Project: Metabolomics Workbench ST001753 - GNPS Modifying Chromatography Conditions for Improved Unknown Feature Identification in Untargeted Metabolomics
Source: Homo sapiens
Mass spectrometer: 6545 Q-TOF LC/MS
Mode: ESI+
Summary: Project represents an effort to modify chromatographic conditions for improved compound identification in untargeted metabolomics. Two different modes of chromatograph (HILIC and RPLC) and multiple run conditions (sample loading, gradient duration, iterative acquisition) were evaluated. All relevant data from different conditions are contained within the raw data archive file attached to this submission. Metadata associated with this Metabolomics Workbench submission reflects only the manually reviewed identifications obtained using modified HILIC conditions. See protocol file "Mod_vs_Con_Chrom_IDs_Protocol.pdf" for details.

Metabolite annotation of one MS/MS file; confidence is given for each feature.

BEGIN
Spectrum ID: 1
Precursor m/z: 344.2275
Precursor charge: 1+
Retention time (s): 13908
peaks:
{89.060, 100} = C4H9O2+ from *CCOCCO
{45.034, 55} = C2H5O+
{45.046, 40}
{133.085, 29} = C6H13O3+ from *CCOCCOCCO
{227.210, 11}
{210.184, 11} = C13H24NO+
{327.198, 7}
{127.114, 5}
{88.076, 5}
{177.111, 5} = C8H17O4+ from *CCOCCOCCOCCO
{189.123, 5}
{153.049, 5}
{179.107, 4} = C11H15O2+
{58.066, 4}
{115.053, 4} = C9H7+
END
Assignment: heptaethylene glycol, OCCOCCOCCOCCOCCOCCOCCO; C14H30O8, [M+NH4]+. No standard was run.
Ranked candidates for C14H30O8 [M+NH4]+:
heptaethylene glycol, OCCOCCOCCOCCOCCOCCOCCO: 95%
none of these: 5%

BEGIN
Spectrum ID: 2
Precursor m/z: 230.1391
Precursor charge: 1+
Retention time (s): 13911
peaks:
{230.138, 100} = precursor
{124.086, 31} = C6H10N3+
{148.085, 16}
{107.060, 10} = C6H7N2+
{189.112, 7}
{149.079, 6}
{72.081, 5} = C4H10N+
{82.065, 5} = C5H8N+
{44.051, 3}
{62.060, 3}
{123.939, 2}
END
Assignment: Composition C12H16N5+; not identified further. Likely class: Diazines.

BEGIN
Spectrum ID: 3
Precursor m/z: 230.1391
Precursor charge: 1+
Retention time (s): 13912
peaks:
{230.139, 100} = precursor
{124.086, 46} = C6H10N3+
{149.079, 12}
{189.112, 11} = C10H13N4+
{44.050, 10} = C2H6N+
{82.065, 9} = C5H8N+
{107.062, 6}
{202.214, 5}
{42.035, 5} = C2H4N+
{83.061, 3} = C4H7N2+
{172.090, 2}
{196.083, 2}
END
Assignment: Composition C12H16N5+; not identified further.

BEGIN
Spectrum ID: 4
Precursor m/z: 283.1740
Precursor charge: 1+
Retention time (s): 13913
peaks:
{45.034, 100} = C2H5O+
{89.060, 62} = C4H9O2+ from *CCOCCO
{177.087, 11}
{133.086, 7} = C6H13O3+ from *CCOCCOCCO
END
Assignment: Hexaethylene glycol, OCCOCCOCCOCCOCCOCCO; C12H26O7, [M+H]+. No standard was run.
Ranked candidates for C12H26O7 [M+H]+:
Hexaethylene glycol, OCCOCCOCCOCCOCCOCCO: 96%
none of these: 4%

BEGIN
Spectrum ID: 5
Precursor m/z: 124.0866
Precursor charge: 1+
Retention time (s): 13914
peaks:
{124.087, 100} = precursor
{42.035, 94} = C2H4N+
{83.060, 84} = C4H7N2+
{107.061, 15} = C6H7N2+
{59.060, 12} = C2H7N2+
{66.034, 5} = C4H4N+
END
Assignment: Composition C6H10N3+; not identified further. May be an in-source fragment.

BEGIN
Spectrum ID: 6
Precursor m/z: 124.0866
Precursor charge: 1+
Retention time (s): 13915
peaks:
{124.087, 100} = precursor
{83.061, 75} = C4H7N2+
{42.034, 50} = C2H4N+
{107.059, 23} = C6H7N2+
{66.033, 9} = C4H4N+
{55.056, 8}
{106.066, 6}
{67.018, 6}
{43.018, 6}
END
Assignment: Composition C6H10N3+; not identified further. May be an in-source fragment.

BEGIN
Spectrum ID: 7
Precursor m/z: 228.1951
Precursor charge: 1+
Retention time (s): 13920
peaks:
{55.055, 100} = C4H7+
{95.086, 65} = C7H11+
{97.066, 42} = C6H9O+
{100.077, 35} = C5H10NO+
{123.116, 23} = C9H15+
{57.035, 15}
{193.162, 9}
END
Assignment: Composition C13H26NO2+; not identified further.
Ranked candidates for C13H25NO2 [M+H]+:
13-aminotridec-8-enoic acid, NCCCCC=CCCCCCCC(=O)O: 31%
12-oxotridecanamide, CC(=O)CCCCCCCCCCC(N)=O: 6%
13-oxotridecanamide, NC(=O)CCCCCCCCCCCC=O: 5%
none of these: 58%

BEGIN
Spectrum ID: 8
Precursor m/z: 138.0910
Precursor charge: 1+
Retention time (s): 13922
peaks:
{138.091, 100} = precursor
{121.088, 54} = C8H11N+•
{120.080, 15} = C8H10N+
{43.019, 13}
{110.095, 11}
{94.064, 11} = C6H8N+
{93.071, 10} = C7H9+
{95.072, 9}
{96.081, 8} = C6H10N+
{91.054, 7} = C7H7+
{69.070, 7} = C5H9+
{79.053, 6} = C6H7+
{55.054, 6} = C4H7+
{70.067, 5}
{41.038, 4} = C3H5+
{106.065, 4} = C7H8N+
{136.073, 3}
{123.105, 3}
END
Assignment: Ion C8H12NO+, likely [M+H]+ of C8H11NO; structure open.
Ranked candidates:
2,4,6-Trimethylpyridine 1-oxide, Cc1cc(C)[n+]([O-])c(C)c1 as [M+H]+: 25%
1-hydroxy-2,4,5-trimethylpyridin-1-ium, Cc1cc(C)[n+](O)cc1C as [M]+: 13%
1-hydroxy-2,3,6-trimethylpyridin-1-ium, Cc1ccc(C)[n+](O)c1C as [M]+: 9%
1-hydroxy-2,3,4-trimethylpyridin-1-ium, Cc1cc[n+](O)c(C)c1C as [M]+: 7%
2,3,5-trimethyl-1-oxidopyridin-1-ium, Cc1cc(C)c(C)[n+]([O-])c1 as [M+H]+: 4%
none of these: 42%

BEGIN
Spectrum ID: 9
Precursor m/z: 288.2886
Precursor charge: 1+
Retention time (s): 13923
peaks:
{288.290, 100} = precursor
{106.086, 41}
{45.046, 22}
{43.054, 18} = C3H7+
{90.091, 14}
{116.070, 11}
{71.084, 11} = C5H11+
{88.074, 11}
{270.279, 9} = C17H36NO+
{57.069, 9} = C4H9+
{71.048, 8} = C4H7O+
{85.099, 7}
{70.065, 7}
{195.138, 7}
{133.099, 7}
{89.098, 3}
END
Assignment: Composition C17H38NO2+; not identified further.

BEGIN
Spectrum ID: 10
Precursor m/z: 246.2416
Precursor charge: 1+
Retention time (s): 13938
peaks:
{246.242, 100} = precursor
{88.076, 65}
{57.069, 37} = C4H9+
{43.054, 35} = C3H7+
{70.065, 21}
{164.075, 16}
{42.034, 10}
{106.084, 8}
{124.087, 8}
{218.161, 5}
{84.081, 5}
END
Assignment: Composition C14H32NO2+; not identified further.

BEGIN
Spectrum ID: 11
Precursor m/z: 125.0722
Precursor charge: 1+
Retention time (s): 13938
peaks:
{84.044, 100} = C4H6NO+
{42.034, 60} = C2H4N+
{83.061, 33} = C4H7N2+
{125.072, 26} = precursor
{56.050, 20} = C3H6N+
{109.051, 18} = C6H7NO+•
{107.061, 12} = C6H7N2+
{79.052, 12}
{97.041, 11}
{109.074, 9}
{108.060, 9}
{108.080, 9}
END
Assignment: Composition C6H9N2O+; not identified further.

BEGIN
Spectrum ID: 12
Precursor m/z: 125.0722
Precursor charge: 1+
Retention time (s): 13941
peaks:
{42.034, 100} = C2H4N+
{84.045, 80} = C4H6NO+
{125.072, 62} = precursor
{43.034, 26}
{43.018, 18} = C2H3O+
{69.069, 15} = C5H9+
{83.060, 14} = C4H7N2+
{67.040, 13}
{97.064, 9}
{70.029, 8} = C3H4NO+
{77.037, 8}
{66.035, 7}
{108.045, 5} = C6H6NO+
END
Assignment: Composition C6H9N2O+; not identified further.

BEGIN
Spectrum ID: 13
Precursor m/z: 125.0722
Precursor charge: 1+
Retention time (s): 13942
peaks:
{84.044, 100} = C4H6NO+
{42.035, 54} = C2H4N+
{81.057, 17}
{83.060, 17} = C4H7N2+
{91.053, 17}
{95.049, 17}
{69.044, 10} = C3H5N2+
{43.018, 7} = C2H3O+
{82.065, 5} = C5H8N+
{67.019, 5}
END
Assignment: Composition C6H9N2O+; not identified further.

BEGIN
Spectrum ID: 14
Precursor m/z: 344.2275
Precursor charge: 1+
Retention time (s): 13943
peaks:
{89.060, 100} = C4H9O2+ from *CCOCCO
{45.034, 41} = C2H5O+
{133.085, 40} = C6H13O3+ from *CCOCCOCCO
{45.044, 18}
{69.069, 7} = C5H9+
{227.206, 7}
{59.059, 5}
{115.054, 5} = C9H7+
{265.160, 4}
END
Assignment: heptaethylene glycol, OCCOCCOCCOCCOCCOCCOCCO; C14H30O8, [M+NH4]+. No standard was run.
Ranked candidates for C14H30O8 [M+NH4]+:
heptaethylene glycol, OCCOCCOCCOCCOCCOCCOCCO: 95%
none of these: 5%

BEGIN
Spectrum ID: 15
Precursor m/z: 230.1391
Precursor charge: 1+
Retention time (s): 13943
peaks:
{230.139, 100} = precursor
{124.087, 34} = C6H10N3+
{148.086, 27} = C8H10N3+
{42.035, 15} = C2H4N+
{149.083, 11} = C7H9N4+
{59.060, 10} = C2H7N2+
{157.117, 9}
{82.065, 6} = C5H8N+
{57.070, 4} = C4H9+
{62.060, 4}
{189.113, 3} = C10H13N4+
{172.084, 2}
END
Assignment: Composition C12H16N5+; not identified further.

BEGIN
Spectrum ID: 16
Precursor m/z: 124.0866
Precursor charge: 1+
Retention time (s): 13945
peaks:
{124.087, 100} = precursor
{42.035, 52} = C2H4N+
{83.061, 49} = C4H7N2+
{107.063, 14}
{77.038, 5}
{67.041, 4}
{122.061, 4}
{79.055, 4}
{81.066, 3}
END
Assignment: Composition C6H10N3+; not identified further. May be an in-source fragment.

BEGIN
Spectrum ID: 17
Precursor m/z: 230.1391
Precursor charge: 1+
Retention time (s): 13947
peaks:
{230.139, 100} = precursor
{124.087, 19} = C6H10N3+
{148.085, 17}
{82.065, 12} = C5H8N+
{189.116, 10}
{107.060, 9} = C6H7N2+
{157.121, 5}
{172.084, 5}
{122.096, 4} = C8H12N+
{42.034, 3} = C2H4N+
{149.085, 2}
{62.059, 2}
{57.069, 2} = C4H9+
{104.052, 1}
END
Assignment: Composition C12H16N5+; not identified further.

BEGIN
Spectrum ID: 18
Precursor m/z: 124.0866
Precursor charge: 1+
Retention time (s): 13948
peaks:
{124.086, 100} = precursor
{83.061, 64} = C4H7N2+
{42.034, 55} = C2H4N+
{107.060, 11} = C6H7N2+
{66.033, 9} = C4H4N+
{82.073, 5}
{79.053, 5}
{53.036, 4}
{55.039, 4}
END
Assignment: Composition C6H10N3+; not identified further. May be an in-source fragment.

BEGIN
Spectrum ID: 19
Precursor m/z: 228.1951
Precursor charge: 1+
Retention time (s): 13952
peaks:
{95.085, 100} = C7H11+
{55.055, 80} = C4H7+
{81.069, 68} = C6H9+
{109.102, 66}
{140.106, 51} = C8H14NO+
{67.053, 49}
{98.110, 49}
{100.111, 44} = C6H14N+
{123.114, 44}
{119.086, 35} = C9H11+
{130.159, 28} = C8H20N+
{182.155, 26}
{111.081, 25} = C7H11O+
{168.101, 18}
{175.142, 16}
{109.131, 7}
END
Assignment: Composition C13H26NO2+; not identified further.
Ranked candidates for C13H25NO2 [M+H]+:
13-aminotridec-7-enoic acid, NCCCCCC=CCCCCCC(=O)O: 20%
none of these: 80%

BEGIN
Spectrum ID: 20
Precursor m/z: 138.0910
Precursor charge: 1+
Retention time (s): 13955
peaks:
{138.091, 100} = precursor
{121.089, 63} = C8H11N+•
{95.073, 19}
{43.019, 16} = C2H3O+
{80.061, 11}
{120.080, 9} = C8H10N+
{121.066, 7} = C8H9O+
{42.033, 7} = C2H4N+
{81.057, 7}
{96.078, 6}
{122.057, 5}
{110.096, 5} = C7H12N+
{93.069, 5} = C7H9+
{79.054, 4} = C6H7+
{91.054, 3} = C7H7+
{69.069, 3} = C5H9+
END
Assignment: Composition C8H12NO+; not identified further.

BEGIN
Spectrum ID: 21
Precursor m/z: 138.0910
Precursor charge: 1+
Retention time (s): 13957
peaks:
{138.092, 100} = precursor
{121.089, 49} = C8H11N+•
{95.075, 12}
{120.081, 9} = C8H10N+
{77.038, 7} = C6H5+
{69.043, 6}
{93.068, 5}
{79.053, 5} = C6H7+
{91.054, 4} = C7H7+
{41.039, 4} = C3H5+
{43.018, 4} = C2H3O+
{106.061, 3}
{107.045, 2}
{110.097, 2}
END
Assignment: Ion C8H12NO+, likely [M+H]+ of C8H11NO; structure open.
Ranked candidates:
2,4,6-Trimethylpyridine 1-oxide, Cc1cc(C)[n+]([O-])c(C)c1 as [M+H]+: 25%
1-hydroxy-2,4,5-trimethylpyridin-1-ium, Cc1cc(C)[n+](O)cc1C as [M]+: 13%
1-hydroxy-2,3,6-trimethylpyridin-1-ium, Cc1ccc(C)[n+](O)c1C as [M]+: 9%
1-hydroxy-2,3,4-trimethylpyridin-1-ium, Cc1cc[n+](O)c(C)c1C as [M]+: 7%
2,3,5-trimethyl-1-oxidopyridin-1-ium, Cc1cc(C)c(C)[n+]([O-])c1 as [M+H]+: 4%
none of these: 42%

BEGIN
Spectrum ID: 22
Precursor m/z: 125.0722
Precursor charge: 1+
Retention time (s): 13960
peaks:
{84.045, 100} = C4H6NO+
{42.034, 58} = C2H4N+
{125.070, 43} = precursor
{57.071, 21} = C4H9+
{79.055, 20}
{69.043, 19}
{56.049, 14} = C3H6N+
{109.075, 14}
{67.037, 13}
{80.050, 12} = C5H6N+
{91.054, 9}
{68.013, 9} = C3H2NO+
{55.017, 7} = C3H3O+
{108.082, 5}
END
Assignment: Composition C6H9N2O+; not identified further.

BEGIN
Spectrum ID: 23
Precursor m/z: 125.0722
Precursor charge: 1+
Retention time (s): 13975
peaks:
{84.045, 100} = C4H6NO+
{42.034, 34} = C2H4N+
{84.064, 27}
{43.017, 9} = C2H3O+
{125.070, 7} = precursor
{83.059, 6} = C4H7N2+
{43.035, 5}
END
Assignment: Composition C6H9N2O+; not identified further.

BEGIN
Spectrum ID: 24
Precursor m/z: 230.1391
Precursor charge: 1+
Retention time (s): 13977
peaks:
{230.139, 100} = precursor
{124.087, 74} = C6H10N3+
{107.061, 39} = C6H7N2+
{148.086, 38} = C8H10N3+
{82.065, 25} = C5H8N+
{43.055, 13} = C3H7+
{58.065, 5} = C3H8N+
{212.234, 4}
{62.060, 4}
END
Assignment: Composition C12H16N5+; not identified further. Likely class: Diazines.

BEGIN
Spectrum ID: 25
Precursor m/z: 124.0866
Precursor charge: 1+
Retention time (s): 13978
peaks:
{83.061, 100} = C4H7N2+
{124.086, 83} = precursor
{42.034, 70} = C2H4N+
{107.058, 8}
{106.067, 7}
{58.065, 5} = C3H8N+
END
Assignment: Composition C6H10N3+; not identified further. May be an in-source fragment.

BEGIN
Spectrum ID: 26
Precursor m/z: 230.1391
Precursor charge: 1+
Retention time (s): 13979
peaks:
{230.139, 100} = precursor
{124.087, 31} = C6H10N3+
{107.061, 13} = C6H7N2+
{82.066, 13} = C5H8N+
{148.086, 8} = C8H10N3+
{42.034, 6} = C2H4N+
{58.066, 5} = C3H8N+
{189.095, 3}
{203.124, 3}
{57.070, 3} = C4H9+
{213.113, 3} = C12H13N4+
{66.033, 3} = C4H4N+
{43.055, 2} = C3H7+
{149.080, 2}
{161.095, 2}
{113.055, 2}
END
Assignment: Composition C12H16N5+; not identified further.

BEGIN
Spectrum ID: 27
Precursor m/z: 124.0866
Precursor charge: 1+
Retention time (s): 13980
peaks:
{42.034, 100} = C2H4N+
{124.086, 93} = precursor
{83.061, 64} = C4H7N2+
{107.058, 9}
{96.079, 7}
{59.061, 7} = C2H7N2+
{41.038, 6} = C3H5+
{109.090, 5}
END
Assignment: Composition C6H10N3+; not identified further. May be an in-source fragment.

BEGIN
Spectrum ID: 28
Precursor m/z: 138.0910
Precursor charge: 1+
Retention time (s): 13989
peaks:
{138.092, 100} = precursor
{121.088, 55} = C8H11N+•
{95.072, 20}
{110.096, 12} = C7H12N+
{96.079, 11} = C6H10N+
{41.039, 5} = C3H5+
{120.081, 5} = C8H10N+
{95.048, 4} = C6H7O+
{106.064, 4} = C7H8N+
{77.037, 4}
{108.082, 3}
{67.055, 3} = C5H7+
{123.062, 2}
END
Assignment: Ion C8H12NO+, likely [M+H]+ of C8H11NO; structure open.
Ranked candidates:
2,4,6-Trimethylpyridine 1-oxide, Cc1cc(C)[n+]([O-])c(C)c1 as [M+H]+: 25%
1-hydroxy-2,4,5-trimethylpyridin-1-ium, Cc1cc(C)[n+](O)cc1C as [M]+: 13%
1-hydroxy-2,3,6-trimethylpyridin-1-ium, Cc1ccc(C)[n+](O)c1C as [M]+: 9%
1-hydroxy-2,3,4-trimethylpyridin-1-ium, Cc1cc[n+](O)c(C)c1C as [M]+: 7%
2,3,5-trimethyl-1-oxidopyridin-1-ium, Cc1cc(C)c(C)[n+]([O-])c1 as [M+H]+: 4%
none of these: 42%

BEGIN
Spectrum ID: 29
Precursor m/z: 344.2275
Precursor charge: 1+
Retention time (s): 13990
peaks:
{89.060, 100} = C4H9O2+ from *CCOCCO
{133.086, 77} = C6H13O3+ from *CCOCCOCCO
{45.034, 75} = C2H5O+
{45.045, 45}
{161.067, 13}
{327.201, 12} = C14H31O8+
{281.999, 11}
{161.131, 11}
{102.091, 9}
{210.183, 7} = C13H24NO+
{89.107, 6}
{165.121, 6}
{227.213, 6}
{249.185, 5}
{115.052, 5}
{238.182, 5}
{257.170, 5}
{218.079, 5}
END
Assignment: heptaethylene glycol, OCCOCCOCCOCCOCCOCCOCCO; C14H30O8, [M+NH4]+. No standard was run.
Ranked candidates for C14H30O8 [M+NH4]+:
heptaethylene glycol, OCCOCCOCCOCCOCCOCCOCCO: 94%
none of these: 6%
